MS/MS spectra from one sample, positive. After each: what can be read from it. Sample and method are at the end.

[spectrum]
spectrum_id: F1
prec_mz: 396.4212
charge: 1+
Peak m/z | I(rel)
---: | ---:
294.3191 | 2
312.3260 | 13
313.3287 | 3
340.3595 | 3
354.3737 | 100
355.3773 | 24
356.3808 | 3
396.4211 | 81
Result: Ion formula C26H54NO+; adduct and structure open. Estimated probability 1.00. Observed at 7.4 min.
Peak assignments: m/z 312.3260 C20H42NO+ (C6H12 lost) | m/z 354.3737 C23H48NO+ (C3H6 lost) | m/z 396.4211 precursor

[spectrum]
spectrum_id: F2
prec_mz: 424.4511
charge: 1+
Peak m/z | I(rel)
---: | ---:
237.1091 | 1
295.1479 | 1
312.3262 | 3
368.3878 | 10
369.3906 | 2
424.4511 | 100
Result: Ion formula C28H58NO+; adduct and structure open. Likely class: Fatty Acyls. Estimated probability 1.00. Observed at 8.0 min.
Peak assignments: m/z 312.3262 C20H42NO+ (C8H16 lost) | m/z 368.3878 C24H50NO+ (C4H8 lost) | m/z 424.4511 precursor

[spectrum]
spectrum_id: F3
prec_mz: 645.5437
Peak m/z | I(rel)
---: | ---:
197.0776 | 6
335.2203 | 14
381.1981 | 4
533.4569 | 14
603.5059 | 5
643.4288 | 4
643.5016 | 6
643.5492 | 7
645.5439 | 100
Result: No confident match or formula. Observed at 8.6 min.

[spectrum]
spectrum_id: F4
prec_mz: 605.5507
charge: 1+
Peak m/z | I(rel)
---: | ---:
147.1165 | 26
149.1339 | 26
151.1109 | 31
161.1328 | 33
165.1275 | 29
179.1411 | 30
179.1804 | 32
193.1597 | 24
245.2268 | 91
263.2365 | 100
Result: Ion formula C39H73O4+; adduct and structure open. Likely class: Fatty Acyls. Estimated probability 0.95. Observed at 9.6 min.
Peak assignments: m/z 147.1165 C11H15+ | m/z 151.1109 C10H15O+ | m/z 161.1328 C12H17+ | m/z 165.1275 C11H17O+ | m/z 245.2268 C18H29+ | m/z 263.2365 C18H31O+

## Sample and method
Acquired on: maXis
Method: LC-MS/MS, maXis Q-ToF, positive mode
Material: synthetic acyl ester mixture with fatty acid C20:0
Run type: standard
Dataset: Synthetic mixtures of acyl esters
Keywords: acyl esters, lipid
